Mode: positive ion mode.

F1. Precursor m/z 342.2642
strong (>30%): 85.0285 [C4H5O2+] 283.1906 [C16H27O4+] 342.2650 [C19H36NO4+ (precursor)]
medium (5-30%): 81.0701 [C6H9+] 95.0855 [C7H11+] 99.0441 [C5H7O2+] 107.0855 [C8H11+] 109.1012 [C8H13+] 119.0856 [C9H11+] 121.1012 145.1012 181.1586 [C12H21O+] 196.1697 [C12H22NO+] 199.1690 [C12H23O2+] 219.1381 243.1383 261.1490 293.1752
-> Composition C19H36NO4+; not identified further. It comes off at 9.2 min.

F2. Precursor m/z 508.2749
strong (>30%): 83.0493 [C5H7O+] 101.0597 [C5H9O2+]
medium (5-30%): 87.0441 [C4H7O2+] 95.0855 [C7H11+] 107.0855 [C8H11+] 155.0703 [C8H11O3+] 169.0860 [C9H13O3+] 173.0808 [C8H13O4+] 183.1016 [C10H15O3+] 187.0963 [C9H15O4+] 191.0912 [C8H15O5+] 273.1328 [C13H21O6+] 291.1434 [C13H23O7+]
weak (<5%): 95.0491 [C6H7O+] 97.0648 [C6H9O+] 109.1013 [C8H13+] 121.1012 201.1119 [C10H17O4+]
-> Likely formula C23H38O11 ([M+NH4]+, ion C23H42NO11+). It comes off at 9.1 min.

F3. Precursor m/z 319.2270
strong (>30%): 81.0701 [C6H9+] 85.0649 [C5H9O+] 93.0699 [C7H9+] 95.0855 [C7H11+] 105.0699 [C8H9+] 107.0855 [C8H11+] 109.0648 [C7H9O+] 109.1012 [C8H13+] 119.0856 [C9H11+] 121.1012 133.1011 135.0804 [C9H11O+] 145.1011 159.1169 [C12H15+] 163.1119 [C11H15O+] 301.1799 301.2163 [C20H29O2+] 319.2267 [C20H31O3+ (precursor)]
-> Likely formula C20H30O3 ([M+H]+, ion C20H31O3+). It comes off at 9.1 min.

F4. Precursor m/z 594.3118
strong (>30%): 83.0493 [C5H7O+] 101.0597 [C5H9O2+] 169.0860 [C9H13O3+]
medium (5-30%): 87.0441 [C4H7O2+] 155.0703 [C8H11O3+] 173.0812 [C8H13O4+] 183.1016 [C10H15O3+] 187.0966 [C9H15O4+] 273.1327 [C13H21O6+]
weak (<5%): 93.0699 95.0855 107.0856 109.0284 109.1012 205.1068 269.1375 287.1489 [C14H23O6+] 373.1848
-> Likely formula C27H44O13 ([M+NH4]+, ion C27H48NO13+). It comes off at 9.5 min.

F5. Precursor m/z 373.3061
strong (>30%): 115.0865 [C5H11N2O+]
medium (5-30%): 81.0700 [C6H9+] 95.0855 [C7H11+] 107.0854 [C8H11+] 109.1011 [C8H13+] 116.0706 [C5H10NO2+] 304.2506 337.2849 [C20H37N2O2+] 355.2956 [C20H39N2O3+]
weak (<5%): 93.0699 95.0491 105.0698 [C8H9+] 109.0648 119.0854 [C9H11+] 121.1011 135.0802 136.0617 355.1907
-> Likely formula C20H40N2O4 ([M+H]+, ion C20H41N2O4+). It comes off at 9.0 min.

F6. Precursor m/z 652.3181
strong (>30%): 83.0493 [C5H7O+] 155.0703 [C8H11O3+]
medium (5-30%): 87.0442 [C4H7O2+] 101.0598 [C5H9O2+] 169.0860 [C9H13O3+] 173.0810 [C8H13O4+] 191.0915 [C8H15O5+] 241.1070 [C12H17O5+] 255.1228 [C13H19O5+] 259.1177 [C12H19O6+] 273.1332 [C13H21O6+] 345.1547 [C16H25O8+] 359.1709 [C17H27O8+]
weak (<5%): 95.0855 105.0547 187.0965 [C9H15O4+] 277.1279 [C12H21O7+] 363.1646
-> Likely formula C29H46O15 ([M+NH4]+, ion C29H50NO15+). It comes off at 9.3 min.

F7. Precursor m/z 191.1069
strong (>30%): 97.0648 [C6H9O+] 109.0648 [C7H9O+] 121.1011 131.0855 [C10H11+] 133.1012 135.0804 [C9H11O+] 145.1012 149.0961 [C10H13O+] 173.0962 [C12H13O+] 173.1324 191.1067 [C12H15O2+ (precursor)]
medium (5-30%): 81.0700 [C6H9+] 95.0855 [C7H11+] 105.0699 [C8H9+] 107.0855 [C8H11+] 109.0284 [C6H5O2+] 119.0855 [C9H11+] 147.0804 [C10H11O+]
-> Composition C12H15O2+; not identified further. It comes off at 9.4 min.

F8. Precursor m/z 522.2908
strong (>30%): 83.0492 [C5H7O+] 101.0597 [C5H9O2+]
medium (5-30%): 169.0858 [C9H13O3+] 183.1014 [C10H15O3+] 201.1118 [C10H17O4+]
weak (<5%): 87.0441 119.0702 187.0963 [C9H15O4+] 219.1224 269.1381 283.1536 287.1485 301.1644 319.1748
-> Likely formula C24H40O11 ([M+NH4]+, ion C24H44NO11+). Likely class: Carboxylic acids and derivatives. It comes off at 9.4 min.

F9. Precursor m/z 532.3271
strong (>30%): 97.0648 [C6H9O+] 154.0862 [C8H12NO2+] 514.3162 [C30H44NO6+] 532.3267 [C30H46NO7+ (precursor)]
medium (5-30%): 136.0756 [C8H10NO+] 168.1018 [C9H14NO2+] 268.1540 [C14H22NO4+] 327.1954 [C21H27O3+] 496.3055 [C30H42NO5+]
weak (<5%): 82.0653 [C5H8N+] 108.0807 [C7H10N+] 142.0862 [C7H12NO2+] 149.0961 [C10H13O+] 167.1066 [C10H15O2+] 209.1171 [C12H17O3+] 211.1117 [C15H15O+] 309.1847 [C21H25O2+] 388.2484 [C23H34NO4+]
-> Likely formula C30H45NO7 ([M+H]+, ion C30H46NO7+). It comes off at 9.5 min.

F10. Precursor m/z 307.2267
strong (>30%): 289.2158 [C19H29O2+]
medium (5-30%): 81.0700 [C6H9+] 93.0698 [C7H9+] 95.0855 [C7H11+] 105.0698 [C8H9+] 107.0855 [C8H11+] 109.0647 [C7H9O+] 109.1011 [C8H13+] 119.0854 [C9H11+] 135.0803 [C9H11O+] 147.1167 [C11H15+] 163.1116 [C11H15O+] 165.1273 229.1223 233.0807 261.1484 261.2211 [C18H29O+] 307.2261 [C19H31O3+ (precursor)]
-> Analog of 8-[3-oxo-2-[(E)-pent-2-enyl]cyclopenten-1-yl]octanoic acid (CCC=CCC1=C(CCCCCCCC(=O)O)CCC1=O); mass difference +14.0157, +CH2. 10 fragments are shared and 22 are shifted. Ion C19H31O3+, neutral C19H30O3. The link is tentative. It comes off at 8.9 min.

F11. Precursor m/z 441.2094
strong (>30%): 223.0940 [C10H16NaO4+] 241.1045 [C10H18NaO5+] 323.1463 [C15H24NaO6+] 441.2094 [C20H34NaO9+ (precursor)]
medium (5-30%): 341.1570 [C15H26NaO7+] 371.9397 373.9353 420.9523
weak (<5%): 81.0700 [C6H9+] 95.0856 [C7H11+] 107.0854 [C8H11+] 109.1012 [C8H13+] 119.0853 [C9H11+] 121.1011 123.0417 [C5H8NaO2+] 141.0521 [C5H10NaO3+] 242.9513 400.9456
-> Likely formula C20H34O9 ([M+Na]+, ion C20H34NaO9+). It comes off at 8.9 min.

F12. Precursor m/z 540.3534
strong (>30%): 81.0700 [C6H9+] 93.0699 [C7H9+] 95.0491 [C6H7O+] 95.0855 [C7H11+] 105.0698 [C8H9+] 107.0856 [C8H11+] 109.0648 [C7H9O+] 109.1013 [C8H13+] 119.0855 [C9H11+] 121.1012 123.0806 133.1012 149.0959 [C10H13O+] 236.1492 [C10H22NO5+] 437.2912 [C25H41O6+] 453.2848 [C25H41O7+] 481.2800 [C26H41O8+] 540.3547 [C29H50NO8+ (precursor)]
-> Composition C29H50NO8+; not identified further. It comes off at 9.1 min.

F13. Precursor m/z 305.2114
strong (>30%): 95.0856 [C7H11+] 107.0855 [C8H11+] 109.1012 [C8H13+] 145.1012 159.0805 [C11H11O+] 171.1168 [C13H15+] 173.0962 [C12H13O+] 173.1325 [C13H17+] 189.1273 [C13H17O+] 199.1116 215.1432 [C15H19O+] 273.1848 [C18H25O2+] 287.2008 [C19H27O2+]
medium (5-30%): 81.0700 [C6H9+] 109.0648 [C7H9O+] 119.0855 [C9H11+] 287.1646 305.2110 [C19H29O3+ (precursor)]
-> Composition C19H29O3+; not identified further. It comes off at 9.4 min.

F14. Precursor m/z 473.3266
strong (>30%): 371.2218 [C23H31O4+]
medium (5-30%): 215.1068 [C14H15O2+] 353.2112 455.3159 [C29H43O4+] 473.3284 [C29H45O5+ (precursor)]
weak (<5%): 81.0700 93.0699 95.0855 107.0855 109.1012 119.0855 121.1012 123.1167 149.0962 175.1117 201.1272 229.1225 [C15H17O2+] 335.2000
-> Best ion formula, uncertain: C29H45O5+. It comes off at 9.2 min.

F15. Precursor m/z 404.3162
strong (>30%): 404.3161 [C25H42NO3+ (precursor)]
medium (5-30%): 95.0855 [C7H11+] 107.0855 [C8H11+] 109.1012 [C8H13+] 121.1011 201.1635 [C15H21+] 219.1744 [C15H23O+] 336.2532 [C20H34NO3+]
weak (<5%): 93.0699 [C7H9+] 111.0804 [C7H11O+] 135.1167 [C10H15+] 145.1011 149.1325 [C11H17+] 159.1169 [C12H15+] 163.1118 [C11H15O+] 177.1637 [C13H21+] 318.2428 [C20H32NO2+] 334.2379 [C20H32NO3+]
-> Composition C25H42NO3+; not identified further. It comes off at 9.1 min.

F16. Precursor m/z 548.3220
strong (>30%): 97.0648 [C6H9O+] 170.0811 [C8H12NO3+] 530.3110 [C30H44NO7+] 548.3206 [C30H46NO8+ (precursor)]
medium (5-30%): 82.0653 [C5H8N+] 124.0757 [C7H10NO+] 142.0863 [C7H12NO2+] 149.0961 [C10H13O+] 152.0705 [C8H10NO2+] 167.1067 [C10H15O2+] 184.0968 [C9H14NO3+] 211.1119 [C15H15O+] 284.1494 [C14H22NO5+] 327.1954 [C21H27O3+] 512.3000 [C30H42NO6+]
weak (<5%): 125.0597 [C7H9O2+] 309.1848 [C21H25O2+] 388.2481 [C23H34NO4+]
-> Composition C30H46NO8+; not identified further. It comes off at 9.1 min.

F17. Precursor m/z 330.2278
strong (>30%): 284.2221 [C16H30NO3+]
medium (5-30%): 81.0701 [C6H9+] 93.0699 [C7H9+] 95.0855 [C7H11+] 107.0856 [C8H11+] 116.0706 [C5H10NO2+] 118.0863 [C5H12NO2+] 147.1168 [C11H15+] 149.1326 [C11H17+] 167.1431 [C11H19O+] 182.1540 [C11H20NO+] 194.1539 [C12H20NO+] 214.1803 [C12H24NO2+] 232.1908 [C12H26NO3+] 266.2115 [C16H28NO2+] 298.2377 312.2536 313.1440
-> Likely formula C17H31NO5 ([M+H]+, ion C17H32NO5+). It comes off at 9.3 min.

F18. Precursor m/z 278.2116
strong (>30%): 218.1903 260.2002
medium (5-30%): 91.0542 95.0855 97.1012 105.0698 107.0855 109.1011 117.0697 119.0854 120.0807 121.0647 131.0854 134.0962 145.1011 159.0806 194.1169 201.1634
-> Unassigned. It comes off at 9.0 min.

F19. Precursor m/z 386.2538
strong (>30%): 81.0701 [C6H9+] 93.0700 [C7H9+] 95.0855 [C7H11+] 107.0855 [C8H11+] 109.1013 [C8H13+] 115.0754 [C6H11O2+] 119.0856 [C9H11+] 121.1012 123.0805 127.0753 [C7H11O2+] 133.1012 143.0702 [C7H11O3+] 145.1011 147.1168 [C11H15+] 149.0962 [C10H13O+] 163.1118 [C11H15O+] 275.1641 [C17H23O3+] 339.2170 [C19H31O5+]
-> Composition C20H36NO6+; not identified further. It comes off at 9.5 min.

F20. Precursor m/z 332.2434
strong (>30%): 102.0550 [C4H8NO2+] 116.0706 [C5H10NO2+] 134.0812 [C5H12NO3+] 296.2228 [C17H30NO3+] 314.2337
medium (5-30%): 81.0701 [C6H9+] 83.0857 [C6H11+] 88.0395 [C3H6NO2+] 93.0699 [C7H9+] 95.0856 [C7H11+] 97.1012 [C7H13+] 107.0856 [C8H11+] 109.1012 [C8H13+] 121.1013 163.1479 [C12H19+] 233.1537 [C15H21O2+] 297.1848 315.1596
-> Likely formula C17H33NO5 ([M+H]+, ion C17H34NO5+). It comes off at 9.2 min.

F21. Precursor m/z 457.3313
strong (>30%): 123.1167 [C9H15+] 159.0804 [C11H11O+] 199.1115 [C14H15O+] 317.2110 [C20H29O3+] 355.2266 [C23H31O3+] 439.3207 [C29H43O3+]
medium (5-30%): 81.0700 [C6H9+] 93.0698 [C7H9+] 95.0855 [C7H11+] 105.0698 [C8H9+] 107.0854 [C8H11+] 119.0855 [C9H11+] 133.1011 157.1011 [C12H13+] 171.1167 [C13H15+] 213.1273 [C15H17O+] 315.1951 [C20H27O3+] 421.3112 [C29H41O2+]
-> Composition C29H45O4+; not identified further. It comes off at 9.4 min.

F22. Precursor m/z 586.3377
strong (>30%): 97.0648 [C6H9O+] 192.1018 [C11H14NO2+] 568.3264 [C33H46NO7+] 586.3350 [C33H48NO8+ (precursor)]
medium (5-30%): 80.0497 [C5H6N+] 82.0653 [C5H8N+] 93.0698 [C7H9+] 95.0492 [C6H7O+] 95.0854 [C7H11+] 107.0856 [C8H11+] 109.0647 [C7H9O+] 136.1120 [C9H14N+] 149.0962 [C10H13O+] 172.0754 [C11H10NO+] 190.0861 [C11H12NO2+] 208.0970 [C11H14NO3+] 327.1954 [C21H27O3+] 550.3158 [C33H44NO6+]
-> Best ion formula, uncertain: C33H48NO8+. It comes off at 9.5 min.

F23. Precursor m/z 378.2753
strong (>30%): 346.2487 [C20H32N3O2+] 378.2747 [C21H36N3O3+ (precursor)]
medium (5-30%): 164.1432 [C11H18N+] 206.1660 [C12H20N3+] 248.1756 [C14H22N3O+] 319.2266 [C20H31O3+] 360.2642 [C21H34N3O2+]
weak (<5%): 99.0802 [C6H11O+] 147.1166 189.1272 [C13H17O+] 231.1508 259.2054 [C18H27O+] 263.1754 [C15H23N2O2+] 287.2002 [C19H27O2+] 304.2272 [C19H30NO2+] 328.2382 [C20H30N3O+] 329.2216 [C20H29N2O2+] 336.2528 [C20H34NO3+]
-> Composition C21H36N3O3+; not identified further. It comes off at 9.4 min.

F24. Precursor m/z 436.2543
strong (>30%): 83.0492 [C5H7O+] 101.0596 [C5H9O2+]
medium (5-30%): 119.0702 [C5H11O3+] 183.1014 [C10H15O3+] 201.1119 [C10H17O4+] 219.1226 [C10H19O5+]
weak (<5%): 283.1535 301.1643 319.1750
-> Likely formula C20H34O9 ([M+NH4]+, ion C20H38NO9+). It comes off at 8.9 min.

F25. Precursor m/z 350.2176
strong (>30%): 83.0493 [C5H7O+] 101.0597 [C5H9O2+] 115.0753 [C6H11O2+]
medium (5-30%): 133.0859 183.1016 [C10H15O3+] 201.1117 [C10H17O4+] 215.1275 [C11H19O4+] 233.1379 [C11H21O5+]
weak (<5%): 95.0855 107.0855 109.1012 119.0703 119.0851 145.1011 297.1852 315.1959 333.1696 333.2061
-> Likely formula C16H28O7 ([M+NH4]+, ion C16H32NO7+). It comes off at 8.8 min.

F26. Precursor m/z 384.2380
strong (>30%): 81.0700 [C6H9+] 93.0699 [C7H9+] 95.0492 [C6H7O+] 95.0855 [C7H11+] 105.0699 [C8H9+] 107.0855 [C8H11+] 109.0648 [C7H9O+] 109.1012 [C8H13+] 119.0856 [C9H11+] 121.1011 133.1011 135.0803 [C9H11O+] 217.1226 302.1754 [C18H24NO3+] 317.2115 334.2020 [C19H28NO4+] 349.2008 [C20H29O5+] 352.2131
-> Composition C20H34NO6+; not identified further. It comes off at 8.9 min.

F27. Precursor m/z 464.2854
strong (>30%): 215.1278 [C11H19O4+] 429.2491 [C22H37O8+]
medium (5-30%): 83.0493 [C5H7O+] 95.0855 [C7H11+] 101.0597 [C5H9O2+] 107.0855 [C8H11+] 109.1012 [C8H13+] 111.0440 [C6H7O2+] 129.0546 [C6H9O3+] 133.1010 147.0652 [C6H11O4+] 179.1068 [C11H15O2+] 197.1169 [C11H17O3+] 301.2010 [C16H29O5+]
weak (<5%): 81.0701 [C6H9+] 95.0492 [C6H7O+] 109.0648 [C7H9O+] 119.0855 [C9H11+]
-> Likely formula C22H38O9 ([M+NH4]+, ion C22H42NO9+). It comes off at 8.9 min.

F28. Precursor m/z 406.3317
strong (>30%): 84.0808 [C5H10N+] 86.0964 [C5H12N+] 104.0705 [C4H10NO2+] 133.1011 172.1330 [C9H18NO2+] 374.3053 [C24H40NO2+]
medium (5-30%): 81.0700 [C6H9+] 95.0854 [C7H11+] 105.0698 [C8H9+] 107.0854 [C8H11+] 109.1011 [C8H13+] 116.0705 [C5H10NO2+] 119.0854 [C9H11+] 121.1011 143.0854 [C11H11+] 147.1167 [C11H15+] 163.0308 203.1793 [C15H23+]
-> Composition C25H44NO3+; not identified further. It comes off at 9.0 min.

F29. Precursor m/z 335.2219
strong (>30%): 81.0700 [C6H9+] 95.0855 [C7H11+] 107.0855 [C8H11+] 109.1012 [C8H13+] 119.0855 [C9H11+] 123.1167 [C9H15+] 133.1012 151.1118 [C10H15O+] 299.2009 [C20H27O2+] 317.2116 [C20H29O3+] 335.2216 [C20H31O4+ (precursor)]
medium (5-30%): 121.1011 145.1011 159.1168 [C12H15+] 161.0962 [C11H13O+] 173.1324 [C13H17+] 243.1381 261.1486 [C16H21O3+]
-> Level 3: related to the [M+H]+ ion of 6-Oxocativic acid, CC1=CC(=O)C2C(C)(C)CCCC2(C)C1CCC(C)CC(=O)O, with +O -H2 (+13.9793 Da). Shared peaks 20, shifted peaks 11. Likely C20H30O4, observed as [M+H]+. The formula is firmer than the structure. It comes off at 9.1 min.

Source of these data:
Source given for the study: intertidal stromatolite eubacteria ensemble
MS platform: Q Exactive
Sample: material: pool water (dissolved organic matter); site: S7; setting: stromatolite barrage pool; method: C18 reverse phase, positive ESI, Q Exactive
Title: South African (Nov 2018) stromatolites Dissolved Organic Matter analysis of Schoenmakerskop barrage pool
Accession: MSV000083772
